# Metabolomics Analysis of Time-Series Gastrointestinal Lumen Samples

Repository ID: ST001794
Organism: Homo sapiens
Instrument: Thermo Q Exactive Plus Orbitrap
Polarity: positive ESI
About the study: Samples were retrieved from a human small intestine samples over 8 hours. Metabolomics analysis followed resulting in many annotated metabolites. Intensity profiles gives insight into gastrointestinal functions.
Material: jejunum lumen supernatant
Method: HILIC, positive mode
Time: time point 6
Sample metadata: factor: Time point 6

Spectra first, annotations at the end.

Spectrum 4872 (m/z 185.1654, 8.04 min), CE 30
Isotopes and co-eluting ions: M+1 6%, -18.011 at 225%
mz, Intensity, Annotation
70.0657, 3, 
72.0810, 76, C4H10N+ loss of C6H11NO
73.0844, 20, 
74.0277, 2, 
97.0766, 4, C5H9N2+ loss of C5H12O
97.0838, 3, 
98.0963, 3, 
99.0001, 3, 
113.1076, 39, C6H13N2+ loss of C4H8O
114.0918, 100, C6H12NO+ loss of C4H9N
114.1113, 49, 
114.9566, 6, 
115.9643, 4, 
116.9720, 12, 
117.9802, 38, 
132.9671, 10, 
140.1273, 3, 
141.1390, 50, C8H17N2+ loss of C2H4O
161.9704, 13, 
185.1662, 6, C10H21N2O+ (precursor)
Spectrum 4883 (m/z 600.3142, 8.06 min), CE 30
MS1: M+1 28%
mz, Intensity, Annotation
70.0654, 4, C4H8N+
71.0493, 10, C4H7O+
72.0810, 17, C4H10N+
85.0287, 18, C4H5O2+
100.0761, 4, C5H10NO+
129.0550, 7, C6H9O3+
147.0444, 25, C9H7O2+
155.1183, 9, C8H15N2O+
171.1498, 4, C9H19N2O+
172.1450, 4, C8H18N3O+
176.1076, 14, C11H14NO+
204.1026, 34, C12H14NO2+
221.1289, 4, C12H17N2O2+
275.1761, 11, C16H23N2O2+
276.1447, 3, C12H22NO6+
292.2027, 23, C16H26N3O2+
380.1944, 3, 
496.2616, 2, 
512.2128, 2, C24H34NO11+ loss of C4H12N2
529.2436, 3, 
583.2885, 11, C28H43N2O11+ loss of NH3
600.3143, 100, C28H46N3O11+ (precursor)
Spectrum 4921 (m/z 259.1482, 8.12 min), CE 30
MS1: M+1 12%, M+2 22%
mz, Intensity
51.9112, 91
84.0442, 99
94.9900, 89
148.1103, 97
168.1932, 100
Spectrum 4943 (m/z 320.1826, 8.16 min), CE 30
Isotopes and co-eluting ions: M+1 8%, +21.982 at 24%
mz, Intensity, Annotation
60.0448, 7, C2H6NO+
74.0601, 3, 
86.0968, 33, C5H12N+
87.0554, 3, 
101.0709, 8, C4H9N2O+
120.0660, 3, 
128.1073, 3, 
143.1188, 2, 
173.1290, 100, C8H17N2O2+ loss of C5H9NO4
187.1448, 56, C9H19N2O2+ loss of C4H7NO4
201.1239, 30, C9H17N2O3+ loss of C4H9NO3
215.1392, 21, C10H19N2O3+ loss of C3H7NO3
302.1723, 7, C13H24N3O5+ loss of H2O
Spectrum 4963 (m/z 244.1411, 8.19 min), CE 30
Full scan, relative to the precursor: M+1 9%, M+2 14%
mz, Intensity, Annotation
60.0560, 3, 
155.0821, 6, C7H11N2O2+ loss of C2H7N3O
157.0976, 5, C7H13N2O2+ loss of C2H5N3O
184.1087, 4, C8H14N3O2+ loss of CH4N2O
185.0927, 61, C8H13N2O3+ loss of CH5N3
197.1040, 2, 
202.1191, 1, 
214.1305, 6, C8H16N5O2+ loss of CH2O
227.1146, 11, C9H15N4O3+ loss of NH3
244.1412, 100, C9H18N5O3+ (precursor)
Spectrum 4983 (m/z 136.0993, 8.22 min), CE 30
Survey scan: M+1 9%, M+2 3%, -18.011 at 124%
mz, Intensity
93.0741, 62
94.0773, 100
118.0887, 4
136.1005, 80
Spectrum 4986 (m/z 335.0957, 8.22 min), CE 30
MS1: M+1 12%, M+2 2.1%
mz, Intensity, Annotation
169.0477, 1, C6H10NaO4+ loss of C5H10O6
171.0268, 3, C5H8NaO5+ loss of C6H12O5
173.0425, 3, C5H10NaO5+ loss of C6H10O5
185.0422, 1, C6H10NaO5+ loss of C5H10O5
187.0584, 2, C6H12NaO5+ loss of C5H8O5
203.0530, 1, C6H12NaO6+ loss of C5H8O4
245.0636, 1, C8H14NaO7+ loss of C3H6O3
275.0743, 2, C9H16NaO8+ loss of C2H4O2
317.0854, 4, C11H18NaO9+ loss of H2O
335.0956, 100, C11H20NaO10+ (precursor)
Spectrum 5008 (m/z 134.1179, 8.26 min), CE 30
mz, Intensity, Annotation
68.0497, 23, C4H6N+ loss of C2H10O2
69.0336, 13, C4H5O+ loss of C2H11NO
70.0654, 4, 
72.0810, 100, C4H10N+ loss of C2H6O2
80.0494, 8, 
98.0603, 69, 
116.0708, 23, 
116.1071, 4, 
134.1183, 4, C6H16NO2+ (precursor)
Spectrum 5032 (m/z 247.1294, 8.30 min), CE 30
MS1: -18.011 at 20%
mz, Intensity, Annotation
70.0289, 32, C3H4NO+ loss of C7H15NO4
72.0810, 24, C4H10N+ loss of C6H9NO5
74.0239, 13, C2H4NO2+ loss of C8H15NO3
84.0446, 26, C4H6NO+ loss of C6H13NO4
86.0966, 100, C5H12N+ loss of C5H7NO5
102.0553, 6, C4H8NO2+ loss of C6H11NO3
102.8600, 5, 
118.0862, 41, C5H12NO2+ loss of C5H7NO3
124.0873, 79, 
132.1022, 43, C6H14NO2+ loss of C4H5NO3
155.1178, 10, C8H15N2O+ loss of C2H4O4
159.1430, 6, 
183.1136, 82, C9H15N2O2+ loss of CH2O2 + H2O
201.1237, 88, C9H17N2O3+ loss of CH2O2
227.9231, 6, 
229.1189, 72, C10H17N2O4+ loss of H2O
247.1299, 37, C10H19N2O5+ (precursor)
Spectrum 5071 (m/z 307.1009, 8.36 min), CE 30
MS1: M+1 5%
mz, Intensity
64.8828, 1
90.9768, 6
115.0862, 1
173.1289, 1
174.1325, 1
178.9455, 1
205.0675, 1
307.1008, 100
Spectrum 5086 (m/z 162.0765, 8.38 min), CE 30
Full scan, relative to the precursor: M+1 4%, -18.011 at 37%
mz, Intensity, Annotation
60.0446, 12, C2H6NO+ loss of C4H6O3
68.0499, 3, 
72.0447, 25, C3H6NO+ loss of C3H6O3
73.0287, 3, 
74.0605, 4, 
84.0446, 50, C4H6NO+ loss of C2H6O3
85.0283, 3, 
96.0444, 20, C5H6NO+ loss of CH6O3
98.0603, 24, C5H8NO+ loss of CH2O2 + H2O
99.0440, 3, 
99.0635, 3, 
100.1124, 4, 
101.0231, 15, C4H5O3+ loss of C2H7NO
102.0744, 3, 
103.0391, 10, C4H7O3+ loss of C2H5NO
114.0553, 100, C5H8NO2+ loss of CH4O2
126.0551, 22, C6H8NO2+ loss of 2 H2O
132.0660, 31, C5H10NO3+ loss of CH2O
134.0809, 3, 
144.0659, 33, C6H10NO3+ loss of H2O
145.0699, 19, 
162.0766, 75, C6H12NO4+ (precursor)
Spectrum 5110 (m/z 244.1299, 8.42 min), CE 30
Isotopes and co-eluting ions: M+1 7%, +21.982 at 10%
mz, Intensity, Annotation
70.0653, 100, C4H8N+ loss of C6H10N2O4
141.1027, 23, C7H13N2O+ loss of C3H5NO3
169.0976, 21, C8H13N2O2+ loss of C2H5NO2
244.1302, 19, C10H18N3O4+ (precursor)
Spectrum 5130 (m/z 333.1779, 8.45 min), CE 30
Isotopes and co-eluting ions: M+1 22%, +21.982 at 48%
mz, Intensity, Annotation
72.0810, 75, C4H10N+
86.0966, 84, C5H12N+
101.0710, 12, C4H9N2O+
106.0501, 37, C3H8NO3+
110.9809, 5, 
129.0659, 30, C5H9N2O2+
129.1024, 8, C6H13N2O+
157.0975, 100, C7H13N2O2+ loss of C6H12N2O4
159.0767, 9, C6H11N2O3+ loss of C7H14N2O3
177.0881, 49, C6H13N2O4+ loss of C7H12N2O2
183.1124, 12, C9H15N2O2+ loss of C4H10N2O4
216.0981, 37, C8H14N3O4+ loss of C5H11NO2
228.1361, 52, 
234.1086, 12, C8H16N3O5+ loss of C5H9NO
265.0300, 13, 
315.1664, 10, C13H23N4O5+ loss of H2O
333.1768, 14, C13H25N4O6+ (precursor)
Spectrum 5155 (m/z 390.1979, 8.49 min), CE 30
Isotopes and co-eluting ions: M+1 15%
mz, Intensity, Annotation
57.0339, 4, C3H5O+
69.0337, 24, C4H5O+
83.0493, 4, C5H7O+
85.0286, 5, C4H5O2+
111.0442, 4, 
127.0396, 5, C6H7O3+
129.0552, 24, C6H9O3+
147.0655, 24, C6H11O4+
165.0768, 25, C6H13O5+
183.0868, 100, C6H15O6+
215.1398, 5, 
Spectrum 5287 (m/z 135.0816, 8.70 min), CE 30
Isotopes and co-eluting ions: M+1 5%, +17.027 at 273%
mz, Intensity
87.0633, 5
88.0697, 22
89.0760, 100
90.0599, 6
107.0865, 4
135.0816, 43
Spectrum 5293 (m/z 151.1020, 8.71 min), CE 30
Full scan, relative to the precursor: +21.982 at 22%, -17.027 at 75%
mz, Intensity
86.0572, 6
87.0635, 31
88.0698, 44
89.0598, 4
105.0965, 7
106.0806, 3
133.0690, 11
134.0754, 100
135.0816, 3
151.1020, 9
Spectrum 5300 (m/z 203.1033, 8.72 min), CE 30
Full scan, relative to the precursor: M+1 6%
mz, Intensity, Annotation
70.0653, 100, C4H8N+ loss of C4H7NO4
116.0709, 6, C5H10NO2+ loss of C3H5NO2
203.1032, 29, C8H15N2O4+ (precursor)
Spectrum 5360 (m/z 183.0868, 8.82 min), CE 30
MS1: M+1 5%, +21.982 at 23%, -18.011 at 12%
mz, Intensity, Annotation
55.0183, 6, C3H3O+ loss of C3H12O5
55.0546, 7, C4H7+ loss of C2H8O6
57.0339, 16, C3H5O+ loss of C3H10O5
61.0288, 11, C2H5O2+ loss of C4H10O4
69.0337, 100, C4H5O+ loss of C2H10O5
81.0335, 6, C5H5O+ loss of CH10O5
83.0494, 28, C5H7O+ loss of CH8O5
85.0286, 24, C4H5O2+ loss of C2H10O4
87.0441, 9, C4H7O2+ loss of C2H8O4
91.0391, 3, C3H7O3+ loss of C3H8O3
99.0443, 14, C5H7O2+ loss of CH8O4
103.0393, 7, C4H7O3+ loss of C2H8O3
111.0443, 27, C6H7O2+ loss of H8O4
111.0919, 6, 
113.9638, 7, 
123.0804, 6, 
129.0549, 32, C6H9O3+ loss of 3 H2O
131.9748, 4, 
140.1267, 12, 
147.0658, 12, C6H11O4+ loss of 2 H2O
155.9753, 10, 
177.9566, 7, 
Spectrum 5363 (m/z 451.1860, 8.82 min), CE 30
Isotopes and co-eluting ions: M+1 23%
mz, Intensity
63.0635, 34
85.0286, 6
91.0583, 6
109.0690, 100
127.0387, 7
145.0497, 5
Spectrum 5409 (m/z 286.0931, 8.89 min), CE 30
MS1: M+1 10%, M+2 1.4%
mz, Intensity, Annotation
85.0286, 10, C4H5O2+
97.0287, 2, 
124.0397, 100, C6H6NO2+ loss of C6H10O5
127.0393, 3, 
145.0499, 3, 
Spectrum 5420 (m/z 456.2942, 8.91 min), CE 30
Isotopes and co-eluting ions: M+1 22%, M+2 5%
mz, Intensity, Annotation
70.0654, 24, C4H8N+
86.0967, 4, C5H12N+
112.0873, 5, C5H10N3+
114.0688, 1, 
115.0871, 4, C5H11N2O+
140.0823, 5, C6H10N3O+
157.1091, 2, C6H13N4O+
157.1340, 5, C8H17N2O+
158.0928, 3, C6H12N3O2+
175.1195, 7, C6H15N4O2+
185.1294, 1, 
212.1397, 1, 
230.1505, 1, 
237.1354, 2, C11H17N4O2+
254.1629, 1, 
255.1460, 17, C11H19N4O3+
272.1721, 6, C11H22N5O3+ loss of C9H16N2O2
326.1834, 2, C14H24N5O4+ loss of C6H14N2O
343.2117, 3, 
438.2832, 2, C20H36N7O4+ loss of H2O
439.2680, 3, C20H35N6O5+ loss of NH3
456.2942, 100, C20H38N7O5+ (precursor)
Spectrum 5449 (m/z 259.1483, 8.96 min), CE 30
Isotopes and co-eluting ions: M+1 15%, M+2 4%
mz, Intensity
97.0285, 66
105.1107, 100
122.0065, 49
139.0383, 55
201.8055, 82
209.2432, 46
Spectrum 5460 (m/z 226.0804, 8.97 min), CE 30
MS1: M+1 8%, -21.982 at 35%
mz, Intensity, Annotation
112.0371, 3, C3H7NNaO2+ loss of C4H6N2O2
138.0164, 2, 
155.0431, 60, C4H8N2NaO3+ loss of C3H5NO
209.0536, 5, C7H10N2NaO4+ loss of NH3
226.0805, 100, C7H13N3NaO4+ (precursor)
Spectrum 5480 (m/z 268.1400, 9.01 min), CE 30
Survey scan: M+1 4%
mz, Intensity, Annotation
71.0494, 6, C4H7O+ loss of C6H15NO6
85.0286, 9, C4H5O2+ loss of C6H17NO5
88.0759, 15, C4H10NO+ loss of C6H12O6
97.0289, 4, 
106.0865, 100, C4H12NO2+ loss of C6H10O5
127.0392, 4, C6H7O3+ loss of C4H15NO4
130.0869, 2, 
145.0499, 4, C6H9O4+ loss of C4H13NO3
148.0974, 6, C6H14NO3+ loss of C4H8O4
232.1185, 4, C10H18NO5+ loss of 2 H2O
250.1295, 4, C10H20NO6+ loss of H2O
268.1399, 41, C10H22NO7+ (precursor)
Spectrum 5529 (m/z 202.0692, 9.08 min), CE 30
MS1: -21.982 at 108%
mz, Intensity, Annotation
82.0263, 2, 
97.0240, 2, 
112.0370, 15, C3H7NNaO2+ loss of C3H6O3
113.0214, 15, C3H6NaO3+ loss of C3H7NO2
142.9959, 2, 
143.0319, 69, C4H8NaO4+ loss of C2H5NO
184.9543, 2, 
188.8193, 2, 
202.0691, 100, C6H13NNaO5+ (precursor)

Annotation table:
4872 (185.1654): Composition C10H21N2O+; not identified further.
4883 (600.3142): The ion is best explained as C28H46N3O11+.
4921 (259.1482): Not annotated.
4943 (320.1826): Ion C13H26N3O6+, likely [M+H]+ of C13H25N3O6; structure open. (p = 1.00).
Structure candidates for C13H25N3O6 [M+H]+, most likely first: Thr-Leu-Ser, CC(C)CC(NC(=O)C(N)C(C)O)C(=O)NC(CO)C(=O)O, p=0.06; Ser-Leu-Thr, CC(C)CC(NC(=O)C(N)CO)C(=O)NC(C(=O)O)C(C)O, p=0.04; other, p=0.90
4963 (244.1411): Ion C9H18N5O3+, likely [M+H]+ of C9H17N5O3; structure open. (p = 1.00).
Structure candidates for C9H17N5O3 [M+H]+, most likely first: N=C(N)NCCCC1NC(=O)C(CO)NC1=O (in silico), p=0.11; other, p=0.89
4983 (136.0993): No annotation.
4986 (335.0957): Ion C11H20NaO10+, likely [M+Na]+ of C11H20O10; structure open.
5008 (134.1179): Ion C6H16NO2+, likely [M+H]+ of C6H15NO2; structure open. (p = 0.98).
Structure candidates for C6H15NO2 [M+H]+, most likely first: 2-[2-(ethylamino)ethoxy]ethanol, CCNCCOCCO, p=0.07; 2-(2-(Dimethylamino)ethoxy)ethanol, CN(C)CCOCCO, p=0.03; other, p=0.90
5032 (247.1294): Ion C10H19N2O5+, likely [M+H]+ of C10H18N2O5; structure open. (p = 0.95).
Structure candidates for C10H18N2O5 [M+H]+, most likely first: H-glu-val-oh, CC(C)C(NC(=O)C(N)CCC(=O)O)C(=O)O, p=0.53; gamma-glutamylvaline, CC(C)C(NC(=O)CCC(N)C(=O)O)C(=O)O, p=0.08; other, p=0.39
5071 (307.1009): Unknown.
5086 (162.0765): Composition C6H12NO4+; not identified further. (p = 1.00)
5110 (244.1299): Ion C10H18N3O4+, likely [M+H]+ of C10H17N3O4; structure open. (p = 0.98).
Structure candidates for C10H17N3O4 [M+H]+, most likely first: Gly-Pro-Ala, CC(NC(=O)C1CCCN1C(=O)CN)C(=O)O, p=0.21; Pro-Ala-Gly, CC(NC(=O)C1CCCN1)C(=O)NCC(=O)O, p=0.05; other, p=0.74
5130 (333.1779): Ion C13H25N4O6+, likely [M+H]+ of C13H24N4O6; structure open. Likely class: Polypeptides.
Structure candidates for C13H24N4O6 [M+H]+, most likely first: CC(NC(=O)CNC(=O)C(N)C(C)C)C(=O)NC(CO)C(=O)O (in silico), p=0.22; other, p=0.78
5155 (390.1979): Ion C14H32NO11+, likely [M+NH4]+ of C14H28O11; structure open.
5287 (135.0816): No annotation.
5293 (151.1020): No confident match or formula.
5300 (203.1033): Ion C8H15N2O4+, likely [M+H]+ of C8H14N2O4; structure open. (p = 1.00)
5360 (183.0868): C6H14O6, [M+H]+: Mannitol or an isomer (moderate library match). OC(C(O)CO)C(O)C(O)CO
5363 (451.1860): Not annotated.
5409 (286.0931): Composition C12H16NO7+; not identified further.
Structure candidates for C12H16NO7 [M]+, most likely first: N-Glucosylnicotinate, O=C(O)c1ccc[n+](C2OC(CO)C(O)C(O)C2O)c1, p=0.42; other, p=0.58
5420 (456.2942): Ion C20H38N7O5+, likely [M+H]+ of C20H37N7O5; structure open.
5449 (259.1483): No annotation.
5460 (226.0804): Ion C7H13N3NaO4+, likely [M+Na]+ of C7H13N3O4; structure open.
Structure candidates for C7H13N3O4 [M+Na]+, most likely first: ala-asn, CC(N)C(=O)NC(CC(N)=O)C(=O)O, p=0.26; Asn-Ala, CC(NC(=O)C(N)CC(N)=O)C(=O)O, p=0.07; other, p=0.67
5480 (268.1400): Ion C10H22NO7+, likely [M+H]+ of C10H21NO7; structure open.
5529 (202.0692): Ion C6H13NNaO5+, likely [M+Na]+ of C6H13NO5; structure open. (p = 0.99).
Structure candidates for C6H13NO5 [M+Na]+, most likely first: Glucosamine, NC1C(O)OC(CO)C(O)C1O, p=0.30; 2-amino-3,4,5,6-tetrahydroxyhexanal, NC(C=O)C(O)C(O)C(O)CO, p=0.10; 6-iminohexane-1,2,3,4,5-pentol, N=CC(O)C(O)C(O)C(O)CO, p=0.03; other, p=0.57
